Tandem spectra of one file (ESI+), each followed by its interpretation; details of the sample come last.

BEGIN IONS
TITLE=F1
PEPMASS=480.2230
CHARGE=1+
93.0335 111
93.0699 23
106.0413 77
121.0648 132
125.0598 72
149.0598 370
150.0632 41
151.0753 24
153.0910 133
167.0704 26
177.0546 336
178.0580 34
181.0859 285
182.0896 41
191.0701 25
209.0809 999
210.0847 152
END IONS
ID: Ion C24H34NO9+, likely [M+NH4]+ of C24H30O9; structure open. Estimated probability 0.96. Observed at 2.5 min.
Fragment ions: 93.0335 = C6H5O+; 121.0648 = C8H9O+; 125.0598 = C7H9O2+; 149.0598 = C9H9O2+; 153.0910 = C9H13O2+; 177.0546 = C10H9O3+; 181.0859 = C10H13O3+; 209.0809 = C11H13O4+

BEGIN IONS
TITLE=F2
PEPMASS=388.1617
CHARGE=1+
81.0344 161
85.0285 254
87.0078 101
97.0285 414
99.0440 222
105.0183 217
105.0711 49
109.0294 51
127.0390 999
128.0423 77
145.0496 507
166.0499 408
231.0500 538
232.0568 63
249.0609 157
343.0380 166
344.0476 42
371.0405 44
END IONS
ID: The ion is C17H26NO9+. Estimated probability 1.00. Observed at 2.5 min.
Fragment ions: 81.0344 = C5H5O+; 85.0285 = C4H5O2+; 87.0078 = C3H3O3+; 97.0285 = C5H5O2+; 99.0440 = C5H7O2+; 105.0183 = C3H5O4+; 109.0294 = C6H5O2+; 127.0390 = C6H7O3+; 145.0496 = C6H9O4+; 166.0499 = C8H8NO3+; 231.0500 = C9H11O7+ loss of C8H15NO2; 249.0609 = C9H13O8+ loss of C8H13NO

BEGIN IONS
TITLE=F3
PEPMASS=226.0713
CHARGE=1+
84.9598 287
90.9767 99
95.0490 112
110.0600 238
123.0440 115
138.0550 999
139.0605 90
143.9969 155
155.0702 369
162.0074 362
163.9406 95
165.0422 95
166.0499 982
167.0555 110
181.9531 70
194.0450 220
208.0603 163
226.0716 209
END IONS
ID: Ion C10H12NO5+, likely [M+H]+ of C10H11NO5; structure open. Estimated probability 0.80. Observed at 2.6 min.
Fragment ions: 95.0490 = C6H7O+ loss of C4H5NO4; 110.0600 = C6H8NO+ loss of C4H4O4; 123.0440 = C7H7O2+ loss of C3H5NO3; 138.0550 = C7H8NO2+ loss of C3H4O3; 155.0702 = C8H11O3+ loss of C2HNO2; 166.0499 = C8H8NO3+ loss of C2H4O2; 194.0450 = C9H8NO4+ loss of CH4O; 208.0603 = C10H10NO4+ loss of H2O; 226.0716 = precursor

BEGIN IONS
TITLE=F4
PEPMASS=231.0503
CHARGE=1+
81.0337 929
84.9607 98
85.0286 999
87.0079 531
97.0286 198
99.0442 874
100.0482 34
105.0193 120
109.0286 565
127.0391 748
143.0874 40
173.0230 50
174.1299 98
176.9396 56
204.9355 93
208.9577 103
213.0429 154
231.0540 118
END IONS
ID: The ion is C9H11O7+. Estimated probability 0.99. Observed at 2.7 min.
Fragment ions: 81.0337 = C5H5O+ loss of C4H6O6; 85.0286 = C4H5O2+ loss of C5H6O5; 87.0079 = C3H3O3+ loss of C6H8O4; 97.0286 = C5H5O2+ loss of C4H6O5; 99.0442 = C5H7O2+ loss of C4H4O5; 105.0193 = C3H5O4+ loss of C6H6O3; 109.0286 = C6H5O2+ loss of C3H6O5; 127.0391 = C6H7O3+ loss of C3H4O4

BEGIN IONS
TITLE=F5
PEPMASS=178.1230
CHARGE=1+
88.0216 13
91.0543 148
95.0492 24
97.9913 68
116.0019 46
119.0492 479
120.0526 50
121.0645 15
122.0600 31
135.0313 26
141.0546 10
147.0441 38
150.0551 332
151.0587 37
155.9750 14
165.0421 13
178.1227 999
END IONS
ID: The ion is C11H16NO+. Estimated probability 0.96. Observed at 2.7 min.
Fragment ions: 91.0543 = C7H7+ loss of C4H9NO; 95.0492 = C6H7O+ loss of C5H9N; 119.0492 = C8H7O+ loss of C3H9N; 122.0600 = C7H8NO+ loss of C4H8; 178.1227 = precursor

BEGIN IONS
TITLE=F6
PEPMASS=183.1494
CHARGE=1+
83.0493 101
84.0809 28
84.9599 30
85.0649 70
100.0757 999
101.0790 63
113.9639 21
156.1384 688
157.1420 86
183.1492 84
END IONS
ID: Ion C10H19N2O+, likely [M+H]+ of C10H18N2O; structure open. Estimated probability 0.98. Observed at 2.9 min.
Fragment ions: 83.0493 = C5H7O+ loss of C5H12N2; 85.0649 = C5H9O+ loss of C5H10N2; 100.0757 = C5H10NO+ loss of C5H9N; 156.1384 = C9H18NO+ loss of HCN; 183.1492 = precursor

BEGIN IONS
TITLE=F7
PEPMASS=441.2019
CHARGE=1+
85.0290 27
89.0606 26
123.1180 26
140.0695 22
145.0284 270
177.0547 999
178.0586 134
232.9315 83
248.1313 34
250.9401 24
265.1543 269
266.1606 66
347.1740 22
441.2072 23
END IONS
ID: [M+H]+ of C24H28N2O6. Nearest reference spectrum Diferuloyl putrescine, C(=CC(=O)NCCCCNC(=O)C=Cc1ccc(O)c(OC)c1)c1ccc(O)c(OC)c1; the fit is partial, so an isomer is as likely. Observed at 3.1 min.
Fragment ions: 145.0284 = C9H5O2+; 177.0547 = C10H9O3+; 265.1543 = C14H21N2O3+ loss of C10H8O3; 441.2072 = precursor

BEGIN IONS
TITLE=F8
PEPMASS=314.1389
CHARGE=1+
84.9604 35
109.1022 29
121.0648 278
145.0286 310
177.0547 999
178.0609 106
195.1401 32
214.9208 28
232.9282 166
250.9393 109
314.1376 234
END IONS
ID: The ion is C18H20NO4+. Estimated probability 1.00. Observed at 3.1 min.
Fragment ions: 121.0648 = C8H9O+ loss of C10H11NO3; 145.0286 = C9H5O2+ loss of C9H15NO2; 177.0547 = C10H9O3+ loss of C8H11NO; 314.1376 = precursor

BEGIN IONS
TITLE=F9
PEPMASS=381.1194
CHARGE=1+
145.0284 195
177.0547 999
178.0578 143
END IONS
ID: The ion is C18H21O9+. Class: Cinnamic acids and derivatives. Estimated probability 0.96. Observed at 3.2 min.
Fragment ions: 145.0284 = C9H5O2+; 177.0547 = C10H9O3+

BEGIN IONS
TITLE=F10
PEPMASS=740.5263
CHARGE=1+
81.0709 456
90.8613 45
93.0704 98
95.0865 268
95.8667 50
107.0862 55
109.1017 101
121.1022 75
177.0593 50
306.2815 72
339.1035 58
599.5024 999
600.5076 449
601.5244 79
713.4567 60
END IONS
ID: Lipid: PE 36:4 (C41H74NO8P, [M+H]+). Observed at 3.7 min.
Fragment ions: 81.0709 = C6H9+; 93.0704 = C7H9+; 95.0865 = C7H11+; 107.0862 = C8H11+; 109.1017 = C8H13+; 121.1022 = C9H13+; 599.5024 = C39H67O4+ loss of C2H8NO4P

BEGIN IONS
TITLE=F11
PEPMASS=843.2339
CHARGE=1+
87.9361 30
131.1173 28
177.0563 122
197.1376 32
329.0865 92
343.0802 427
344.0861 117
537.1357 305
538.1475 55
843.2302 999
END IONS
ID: Smiglaside C (Not validated), COc1cc(C=CC(=O)OCC2OC(CO)(OC3OC(COC(C)=O)C(OC(C)=O)C(O)C3OC(C)=O)C(OC(=O)C=Cc3ccc(O)c(OC)c3)C2O)ccc1O or a close isomer (C38H44O20, [M+Na]+). Estimated probability 0.94. Observed at 3.7 min.
Chance of each structure for C38H44O20 [M+Na]+: 0.42 Smiglaside C (Not validated), COc1cc(C=CC(=O)OCC2OC(CO)(OC3OC(COC(C)=O)C(OC(C)=O)C(O)C3OC(C)=O)C(OC(=O)C=Cc3ccc(O)c(OC)c3)C2O)ccc1O; 0.04 COc1cc(C=CC(=O)OCC2OC(COC(C)=O)(OC3OC(COC(C)=O)C(O)C(O)C3OC(C)=O)C(OC(=O)C=Cc3ccc(O)c(OC)c3)C2O)ccc1O; 0.54 other
Fragment ions: 329.0865 = C14H17O9+; 343.0802 = C16H16NaO7+; 537.1357 = C26H26NaO11+; 538.1475 = C28H26O11+•; 843.2302 = precursor

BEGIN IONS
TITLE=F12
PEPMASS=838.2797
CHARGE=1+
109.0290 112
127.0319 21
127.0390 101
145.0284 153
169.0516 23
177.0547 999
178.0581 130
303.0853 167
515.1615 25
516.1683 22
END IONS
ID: Smiglaside C (Not validated), COc1cc(C=CC(=O)OCC2OC(CO)(OC3OC(COC(C)=O)C(OC(C)=O)C(O)C3OC(C)=O)C(OC(=O)C=Cc3ccc(O)c(OC)c3)C2O)ccc1O or a close isomer (C38H44O20, [M+NH4]+). Estimated probability 0.97. Observed at 3.8 min.
Chance of each structure for C38H44O20 [M+NH4]+: 0.35 Smiglaside C (Not validated), COc1cc(C=CC(=O)OCC2OC(CO)(OC3OC(COC(C)=O)C(OC(C)=O)C(O)C3OC(C)=O)C(OC(=O)C=Cc3ccc(O)c(OC)c3)C2O)ccc1O; 0.03 COc1cc(C=CC(=O)OCC2OC(COC(C)=O)(OC3OC(COC(C)=O)C(O)C(O)C3O)C(OC(=O)C=Cc3ccc(O)c(OC)c3)C2OC(C)=O)ccc1O; 0.62 other
Fragment ions: 109.0290 = C6H5O2+; 127.0390 = C6H7O3+; 145.0284 = C9H5O2+; 177.0547 = C10H9O3+

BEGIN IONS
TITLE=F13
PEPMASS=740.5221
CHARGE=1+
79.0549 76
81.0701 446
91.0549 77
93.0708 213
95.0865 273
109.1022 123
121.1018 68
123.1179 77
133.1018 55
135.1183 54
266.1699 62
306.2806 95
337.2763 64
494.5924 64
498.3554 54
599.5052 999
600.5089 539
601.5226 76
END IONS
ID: Level 3: PE 36:4 | C41H74NO8P | [M+H]+. Observed at 3.8 min.
Fragment ions: 79.0549 = C6H7+; 81.0701 = C6H9+; 91.0549 = C7H7+; 93.0708 = C7H9+; 95.0865 = C7H11+; 109.1022 = C8H13+; 121.1018 = C9H13+; 123.1179 = C9H15+; 133.1018 = C10H13+; 306.2806 = C20H36NO+; 498.3554 = C24H53NO7P+; 599.5052 = C39H67O4+ loss of C2H8NO4P

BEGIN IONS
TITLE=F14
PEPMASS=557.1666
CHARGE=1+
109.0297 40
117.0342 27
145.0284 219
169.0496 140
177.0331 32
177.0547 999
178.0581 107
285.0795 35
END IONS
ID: The ion is C28H29O12+. Class: Cinnamic acids and derivatives. Estimated probability 0.91. Observed at 3.8 min.
Fragment ions: 145.0284 = C9H5O2+; 169.0496 = C8H9O4+; 177.0547 = C10H9O3+

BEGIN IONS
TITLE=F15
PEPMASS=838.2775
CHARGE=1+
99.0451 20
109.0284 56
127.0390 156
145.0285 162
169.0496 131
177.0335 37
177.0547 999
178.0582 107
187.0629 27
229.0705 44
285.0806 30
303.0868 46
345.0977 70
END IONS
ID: Smiglaside C (Not validated), COc1cc(C=CC(=O)OCC2OC(CO)(OC3OC(COC(C)=O)C(OC(C)=O)C(O)C3OC(C)=O)C(OC(=O)C=Cc3ccc(O)c(OC)c3)C2O)ccc1O or a close isomer (C38H44O20, [M+NH4]+). Estimated probability 0.95. Observed at 3.9 min.
Chance of each structure for C38H44O20 [M+NH4]+: 0.34 Smiglaside C (Not validated), COc1cc(C=CC(=O)OCC2OC(CO)(OC3OC(COC(C)=O)C(OC(C)=O)C(O)C3OC(C)=O)C(OC(=O)C=Cc3ccc(O)c(OC)c3)C2O)ccc1O; 0.03 COc1cc(C=CC(=O)OCC2OC(COC(C)=O)(OC3OC(COC(C)=O)C(O)C(O)C3O)C(OC(=O)C=Cc3ccc(O)c(OC)c3)C2OC(C)=O)ccc1O; 0.63 other
Fragment ions: 109.0284 = C6H5O2+; 127.0390 = C6H7O3+; 145.0285 = C9H5O2+; 169.0496 = C8H9O4+; 177.0547 = C10H9O3+; 229.0705 = C10H13O6+; 303.0868 = C16H15O6+; 345.0977 = C18H17O7+

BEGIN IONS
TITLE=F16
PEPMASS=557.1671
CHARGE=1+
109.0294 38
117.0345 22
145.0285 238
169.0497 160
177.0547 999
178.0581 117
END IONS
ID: The ion is C28H29O12+. Estimated probability 0.91. Observed at 3.9 min.
Fragment ions: 145.0285 = C9H5O2+; 169.0497 = C8H9O4+; 177.0547 = C10H9O3+

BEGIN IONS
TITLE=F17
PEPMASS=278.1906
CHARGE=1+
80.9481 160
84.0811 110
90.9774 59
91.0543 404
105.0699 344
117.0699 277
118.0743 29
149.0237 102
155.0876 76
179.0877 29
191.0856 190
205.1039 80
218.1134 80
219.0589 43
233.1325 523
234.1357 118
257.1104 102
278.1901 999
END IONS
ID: The ion is C20H24N+. Estimated probability 1.00. Observed at 4.0 min.
Fragment ions: 84.0811 = C5H10N+ loss of C15H14; 91.0543 = C7H7+ loss of C13H17N; 105.0699 = C8H9+ loss of C12H15N; 117.0699 = C9H9+ loss of C11H15N; 191.0856 = C15H11+ loss of C5H13N; 233.1325 = C18H17+ loss of C2H7N; 278.1901 = precursor

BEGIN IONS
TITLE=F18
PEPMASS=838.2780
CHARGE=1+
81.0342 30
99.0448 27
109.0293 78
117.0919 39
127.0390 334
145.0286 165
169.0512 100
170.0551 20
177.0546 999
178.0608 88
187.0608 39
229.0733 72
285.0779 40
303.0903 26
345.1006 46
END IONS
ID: Smiglaside C (Not validated), COc1cc(C=CC(=O)OCC2OC(CO)(OC3OC(COC(C)=O)C(OC(C)=O)C(O)C3OC(C)=O)C(OC(=O)C=Cc3ccc(O)c(OC)c3)C2O)ccc1O or a close isomer (C38H44O20, [M+NH4]+). Estimated probability 0.94. Observed at 4.0 min.
Chance of each structure for C38H44O20 [M+NH4]+: 0.34 Smiglaside C (Not validated), COc1cc(C=CC(=O)OCC2OC(CO)(OC3OC(COC(C)=O)C(OC(C)=O)C(O)C3OC(C)=O)C(OC(=O)C=Cc3ccc(O)c(OC)c3)C2O)ccc1O; 0.03 COc1cc(C=CC(=O)OCC2OC(COC(C)=O)(OC3OC(COC(C)=O)C(O)C(O)C3O)C(OC(=O)C=Cc3ccc(O)c(OC)c3)C2OC(C)=O)ccc1O; 0.63 other
Fragment ions: 109.0293 = C6H5O2+; 127.0390 = C6H7O3+; 145.0286 = C9H5O2+; 177.0546 = C10H9O3+

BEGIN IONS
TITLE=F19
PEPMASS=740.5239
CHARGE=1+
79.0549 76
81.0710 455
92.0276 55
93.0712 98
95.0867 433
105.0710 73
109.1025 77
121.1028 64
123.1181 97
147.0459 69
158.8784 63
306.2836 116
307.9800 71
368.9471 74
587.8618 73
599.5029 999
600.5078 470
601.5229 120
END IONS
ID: Level 3: PE 36:4 | C41H74NO8P | [M+H]+. Observed at 4.0 min.
Fragment ions: 79.0549 = C6H7+; 599.5029 = C39H67O4+ loss of C2H8NO4P

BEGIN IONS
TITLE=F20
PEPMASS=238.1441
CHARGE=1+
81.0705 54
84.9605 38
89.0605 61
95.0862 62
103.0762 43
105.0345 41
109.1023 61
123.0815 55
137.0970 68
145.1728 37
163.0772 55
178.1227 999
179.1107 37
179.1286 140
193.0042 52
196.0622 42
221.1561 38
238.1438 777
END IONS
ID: The ion is C13H20NO3+. Estimated probability 0.93. Observed at 4.2 min.
Fragment ions: 81.0705 = C6H9+ loss of C7H11NO3; 95.0862 = C7H11+ loss of C6H9NO3; 103.0762 = C5H11O2+ loss of C8H9NO; 105.0345 = C7H5O+ loss of C6H15NO2; 123.0815 = C8H11O+ loss of C5H9NO2; 137.0970 = C9H13O+ loss of C4H7NO2; 178.1227 = C11H16NO+ loss of C2H4O2; 238.1438 = precursor

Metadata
Organism or sample type: Zea mays with Bacillus subtilis
Mass spectrometer: Q-Exactive
Preparation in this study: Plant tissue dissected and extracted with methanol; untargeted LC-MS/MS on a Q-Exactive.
Extract: methanol
Treatment: Bacillus subtilis inoculation
Material: corn plant tissue
Title: Corn-Bacillus Interaction V
Tags: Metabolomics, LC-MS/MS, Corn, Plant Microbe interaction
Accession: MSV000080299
